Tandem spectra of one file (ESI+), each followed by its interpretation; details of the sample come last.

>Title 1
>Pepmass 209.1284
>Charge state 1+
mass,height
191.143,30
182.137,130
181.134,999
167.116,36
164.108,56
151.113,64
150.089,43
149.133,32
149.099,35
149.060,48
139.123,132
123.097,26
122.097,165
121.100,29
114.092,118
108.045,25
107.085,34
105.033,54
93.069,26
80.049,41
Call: Ion formula C11H17N2O2+; adduct and structure open. Estimated probability 0.93. RT 3.0 min.
Fragment ions: 181.134 = C10H17N2O+ | 149.060 = C9H9O2+ | 139.123 = C8H15N2+ | 122.097 = C8H12N+ | 114.092 = C6H12NO+ | 105.033 = C7H5O+ | 80.049 = C5H6N+

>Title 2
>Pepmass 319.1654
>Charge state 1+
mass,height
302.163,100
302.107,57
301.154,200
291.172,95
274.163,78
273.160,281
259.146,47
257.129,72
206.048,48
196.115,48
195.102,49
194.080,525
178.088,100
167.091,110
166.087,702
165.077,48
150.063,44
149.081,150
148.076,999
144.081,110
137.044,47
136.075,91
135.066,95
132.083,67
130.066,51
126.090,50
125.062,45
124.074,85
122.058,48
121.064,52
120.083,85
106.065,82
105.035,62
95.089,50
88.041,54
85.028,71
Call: Ion C17H23N2O4+, likely [M+H]+ of C17H22N2O4; structure open. Estimated probability 0.92. RT 3.1 min.
Fragment ions: 302.163 = C17H22N2O3+• | 301.154 = C17H21N2O3+ | 273.160 = C16H21N2O2+ | 257.129 = C15H17N2O2+ | 195.102 = C11H15O3+ | 194.080 = C10H12NO3+ | 166.087 = C9H12NO2+ | 148.076 = C9H10NO+ | 144.081 = C10H10N+ | 136.075 = C8H10NO+ | 121.064 = C8H9O+ | 106.065 = C7H8N+ | 85.028 = C4H5O2+

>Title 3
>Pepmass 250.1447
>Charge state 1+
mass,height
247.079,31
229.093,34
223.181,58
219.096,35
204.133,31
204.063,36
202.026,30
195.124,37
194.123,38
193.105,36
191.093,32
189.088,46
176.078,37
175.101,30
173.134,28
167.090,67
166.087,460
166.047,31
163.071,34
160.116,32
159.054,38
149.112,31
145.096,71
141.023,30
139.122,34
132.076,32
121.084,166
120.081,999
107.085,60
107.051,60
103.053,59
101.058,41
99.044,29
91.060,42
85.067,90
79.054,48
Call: Ion formula C14H20NO3+; adduct and structure open. Class: Carboxylic acids and derivatives. Estimated probability 0.96. RT 3.4 min.
Fragment ions: 166.087 = C9H12NO2+ | 120.081 = C8H10N+ | 107.085 = C8H11+ | 103.053 = C8H7+ | 79.054 = C6H7+

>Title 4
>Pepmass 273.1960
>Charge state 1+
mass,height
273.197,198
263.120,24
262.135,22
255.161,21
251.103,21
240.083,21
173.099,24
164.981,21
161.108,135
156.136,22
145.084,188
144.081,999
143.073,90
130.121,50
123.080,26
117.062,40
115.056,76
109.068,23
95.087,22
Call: Ion C17H25N2O+, likely [M+H]+ of C17H24N2O; structure open. Class: Indoles and derivatives. Estimated probability 0.98. RT 4.4 min.
Fragment ions: 273.197 = C17H25N2O+ (precursor) | 161.108 = C10H13N2+ | 144.081 = C10H10N+
Candidates for C17H24N2O [M+H]+, with the chance of each: C7:0 Tryptamine, CCCCCCC(=O)NCCc1c[nH]c2ccccc12 (in silico), p=0.11 | CC(C)(C)CCC(=O)NCCc1c[nH]c2ccccc12 (in silico), p=0.04 | none of these, p=0.85

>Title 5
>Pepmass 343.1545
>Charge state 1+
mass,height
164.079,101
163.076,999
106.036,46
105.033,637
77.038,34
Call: Ion formula C20H23O5+; adduct and structure open. Class: Benzene and substituted derivatives. Estimated probability 1.00. RT 5.3 min.
Fragment ions: 163.076 = C10H11O2+ | 105.033 = C7H5O+

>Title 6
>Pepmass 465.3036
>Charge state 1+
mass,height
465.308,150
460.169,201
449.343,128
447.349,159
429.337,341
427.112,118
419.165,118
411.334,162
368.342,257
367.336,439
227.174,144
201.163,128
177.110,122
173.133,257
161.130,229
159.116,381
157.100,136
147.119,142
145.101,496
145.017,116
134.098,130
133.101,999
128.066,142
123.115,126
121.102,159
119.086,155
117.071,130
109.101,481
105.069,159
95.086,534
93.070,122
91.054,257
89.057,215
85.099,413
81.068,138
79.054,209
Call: Ion formula C27H45O4S+; adduct and structure open. Class: Steroids and steroid derivatives. Estimated probability 0.94. RT 5.6 min.
Fragment ions: 465.308 = C27H45O4S+ (precursor) | 367.336 = C27H43+ | 201.163 = C15H21+ | 173.133 = C13H17+ | 159.116 = C12H15+ | 145.101 = C11H13+ | 133.101 = C10H13+ | 121.102 = C9H13+ | 119.086 = C9H11+ | 117.071 = C9H9+ | 109.101 = C8H13+ | 95.086 = C7H11+ | 93.070 = C7H9+ | 91.054 = C7H7+ | 79.054 = C6H7+

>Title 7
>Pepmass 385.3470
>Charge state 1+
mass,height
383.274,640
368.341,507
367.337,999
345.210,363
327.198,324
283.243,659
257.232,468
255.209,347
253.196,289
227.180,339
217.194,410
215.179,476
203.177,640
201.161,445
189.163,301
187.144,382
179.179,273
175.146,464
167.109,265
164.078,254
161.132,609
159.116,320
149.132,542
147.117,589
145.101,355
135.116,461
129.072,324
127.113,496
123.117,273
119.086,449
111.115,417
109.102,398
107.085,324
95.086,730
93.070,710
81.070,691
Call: Ion formula C27H45O+; adduct and structure open. Class: Steroids and steroid derivatives. Estimated probability 1.00. RT 5.6 min.
Fragment ions: 367.337 = C27H43+ | 283.243 = C21H31+ | 217.194 = C16H25+ | 215.179 = C16H23+ | 189.163 = C14H21+ | 179.179 = C13H23+ | 161.132 = C12H17+ | 149.132 = C11H17+ | 147.117 = C11H15+ | 145.101 = C11H13+ | 135.116 = C10H15+ | 127.113 = C8H15O+ | 123.117 = C9H15+ | 119.086 = C9H11+ | 109.102 = C8H13+ | 107.085 = C8H11+ | 95.086 = C7H11+ | 93.070 = C7H9+ | 81.070 = C6H9+

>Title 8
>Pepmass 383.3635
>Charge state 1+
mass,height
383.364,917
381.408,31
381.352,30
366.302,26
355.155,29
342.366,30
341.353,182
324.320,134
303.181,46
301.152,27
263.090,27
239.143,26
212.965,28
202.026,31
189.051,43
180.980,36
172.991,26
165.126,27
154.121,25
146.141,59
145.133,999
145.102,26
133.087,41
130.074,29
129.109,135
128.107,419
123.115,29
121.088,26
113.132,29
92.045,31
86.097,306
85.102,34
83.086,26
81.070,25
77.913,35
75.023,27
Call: Ion C23H47N2O2+, likely [M+H]+ of C23H46N2O2; structure open. Estimated probability 0.95. RT 6.4 min.
Fragment ions: 383.364 = C23H47N2O2+ (precursor) | 341.353 = C21H45N2O+ | 145.133 = C7H17N2O+ | 128.107 = C7H14NO+ | 86.097 = C5H12N+
Candidates for C23H46N2O2 [M+H]+, with the chance of each: CCCCCCCCCCCCCCCC(=O)NCCCCCNC(C)=O (in silico), p=0.19 | none of these, p=0.81

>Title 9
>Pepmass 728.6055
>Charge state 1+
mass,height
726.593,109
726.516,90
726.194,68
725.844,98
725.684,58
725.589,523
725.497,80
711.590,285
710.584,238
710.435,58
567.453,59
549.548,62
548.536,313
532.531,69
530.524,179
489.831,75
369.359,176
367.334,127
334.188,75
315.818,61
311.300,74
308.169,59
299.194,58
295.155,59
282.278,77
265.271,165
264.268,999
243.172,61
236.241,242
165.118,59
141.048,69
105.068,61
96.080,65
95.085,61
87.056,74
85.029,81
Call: HexCer 18:1;O2/18:0, C42H81NO8, [M+H]+; hexosylceramide by its class-specific fragments. RT 9.5 min.
Fragment ions: 295.155 = C16H23O5+ | 264.268 = C18H34N+ | 96.080 = C6H10N+ | 95.085 = C7H11+ | 85.029 = C4H5O2+

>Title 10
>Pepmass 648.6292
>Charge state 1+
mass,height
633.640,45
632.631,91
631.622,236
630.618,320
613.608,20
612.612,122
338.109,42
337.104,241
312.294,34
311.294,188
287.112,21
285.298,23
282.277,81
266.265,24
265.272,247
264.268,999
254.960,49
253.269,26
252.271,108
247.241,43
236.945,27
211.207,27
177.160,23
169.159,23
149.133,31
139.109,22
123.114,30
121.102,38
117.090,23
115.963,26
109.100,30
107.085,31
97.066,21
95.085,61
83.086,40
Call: Ion C42H82NO3+, likely [M+H]+ of C42H81NO3; structure open. Class: Sphingolipids. Estimated probability 0.95. RT 9.6 min.
Fragment ions: 630.618 = C42H80NO2+ | 311.294 = C20H39O2+ | 264.268 = C18H34N+ | 95.085 = C7H11+ | 83.086 = C6H11+

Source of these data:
Organism: Homo sapiens
MS platform: maXis
Preparation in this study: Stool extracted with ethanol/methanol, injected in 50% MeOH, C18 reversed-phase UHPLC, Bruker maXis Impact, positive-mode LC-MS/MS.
Study design: Fecal metabolomics of infants sampled at two time points, with some infants classed by rotavirus vaccine response. The design allows comparison of time points and of responders versus non-responders.
Run details: extract: ethanol extraction; recent antibiotic use: <6 months; material: stool
Project: CMI - UVA Fecal Metabolomics 10.11.2018
